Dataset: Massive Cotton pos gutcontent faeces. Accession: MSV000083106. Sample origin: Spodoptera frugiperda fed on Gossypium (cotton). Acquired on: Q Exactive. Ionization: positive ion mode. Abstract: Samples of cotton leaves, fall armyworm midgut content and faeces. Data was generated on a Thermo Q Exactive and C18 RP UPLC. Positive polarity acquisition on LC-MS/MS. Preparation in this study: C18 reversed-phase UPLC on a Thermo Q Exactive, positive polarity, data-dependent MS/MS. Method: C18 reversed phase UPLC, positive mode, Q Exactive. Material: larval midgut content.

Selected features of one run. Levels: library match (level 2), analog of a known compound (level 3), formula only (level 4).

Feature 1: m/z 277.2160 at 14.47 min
strong (>30%): 93.0703 [C7H9+] 135.1168 [C10H15+] 235.1694 [C15H23O2+ (C3H6 lost)] 277.2162 [C18H29O2+ (precursor)]
medium (5-30%): 57.0706 [C4H9+] 67.0548 [C5H7+] 69.0704 [C5H9+] 79.0548 [C6H7+] 81.0703 [C6H9+] 95.0859 [C7H11+] 97.1015 [C7H13+] 107.0858 [C8H11+] 109.1014 [C8H13+] 119.0857 [C9H11+] 121.1015 [C9H13+] 141.9834 145.1014 [C11H13+] 149.1324 [C11H17+] 161.0960 [C11H13O+] 218.9161 225.0432 245.8075
Annotation: The ion is C18H29O2+. (p = 1.00)

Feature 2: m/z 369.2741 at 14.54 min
strong (>30%): 129.0660 [C5H9N2O2+] 130.0500 [C5H8NO3+] 147.0764 [C5H11N2O3+]
medium (5-30%): 83.0609 [C4H7N2+] 84.0450 [C4H6NO+] 101.0713 [C4H9N2O+] 121.1015 [C9H13+] 135.1166 [C10H15+] 205.1949 [C15H25+] 223.2056 [C15H27O+] 369.2750 [C20H37N2O4+ (precursor)]
weak (<5%): 67.0547 [C5H7+] 79.0547 81.0704 83.0858 97.0652 107.0859 109.1012 123.1167 149.1328 240.2321 [C15H30NO+] 352.2485
Annotation: Ion C20H37N2O4+, likely [M+H]+ of C20H36N2O4; structure open. Class: Carboxylic acids and derivatives. (p = 0.96)

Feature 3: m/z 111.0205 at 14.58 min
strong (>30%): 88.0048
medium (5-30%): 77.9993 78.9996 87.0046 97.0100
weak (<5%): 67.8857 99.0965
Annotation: No confident match or formula.

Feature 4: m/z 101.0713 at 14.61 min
strong (>30%): 59.0611 [C2H7N2+ (C2H2O lost)] 60.0451 [C2H6NO+ (C2H3N lost)]
medium (5-30%): 101.0714 [C4H9N2O+ (precursor)]
weak (<5%): 56.0502
Annotation: The ion is C4H9N2O+. (p = 1.00)

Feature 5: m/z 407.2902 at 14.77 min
strong (>30%): 84.0450 [C4H6NO+] 129.0661 [C5H9N2O2+] 130.0501 [C5H8NO3+] 147.0765 [C5H11N2O3+]
medium (5-30%): 83.0609 [C4H7N2+] 101.0713 [C4H9N2O+] 135.1170 [C10H15+] 261.2212 [C18H29O+]
weak (<5%): 67.0549 79.0547 [C6H7+] 81.0705 [C6H9+] 93.0704 [C7H9+] 95.0861 [C7H11+] 102.0553 [C4H8NO2+] 107.0861 [C8H11+] 109.1016 [C8H13+] 119.0857 [C9H11+] 121.1014 [C9H13+] 149.1325 [C11H17+] 161.1327 173.1324 [C13H17+] 243.2108 [C18H27+]
Annotation: FA 18:3 amide of glutamine, C23H38N2O4, [M+H]+ (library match). The chain is known only by its carbons and double bonds.

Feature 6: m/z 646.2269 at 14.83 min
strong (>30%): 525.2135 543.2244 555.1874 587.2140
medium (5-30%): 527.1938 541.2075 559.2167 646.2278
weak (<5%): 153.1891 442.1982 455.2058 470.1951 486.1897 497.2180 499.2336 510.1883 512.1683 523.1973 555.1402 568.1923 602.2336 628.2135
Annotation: No confident match or formula.

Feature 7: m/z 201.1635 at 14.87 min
strong (>30%): 201.1637 [C15H21+ (precursor)]
medium (5-30%): 81.0703 [C6H9+] 93.0705 [C7H9+] 105.0702 [C8H9+ (C7H12 lost)] 107.0858 [C8H11+ (C7H10 lost)] 115.9796 128.9510 131.0858 [C10H11+ (C5H10 lost)] 131.9743 145.1013 [C11H13+ (C4H8 lost)] 159.1171 [C12H15+ (C3H6 lost)] 159.9690 173.1323 [C13H17+ (C2H4 lost)]
weak (<5%): 109.1016 [C8H13+ (C7H8 lost)] 114.0553 117.9596 121.1016 [C9H13+ (C6H8 lost)] 146.9614 147.9641 155.9749 177.1475 177.9794
Annotation: The ion is C15H21+. (p = 1.00)

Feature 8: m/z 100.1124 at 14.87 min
strong (>30%): 55.0550 [C4H7+ (C2H7N lost)] 83.0861 [C6H11+ (NH3 lost)] 100.1125 [C6H14N+ (precursor)]
medium (5-30%): 57.0455 58.0660 [C3H8N+ (C3H6 lost)] 83.0245
Annotation: The ion is C6H14N+. (p = 0.92)
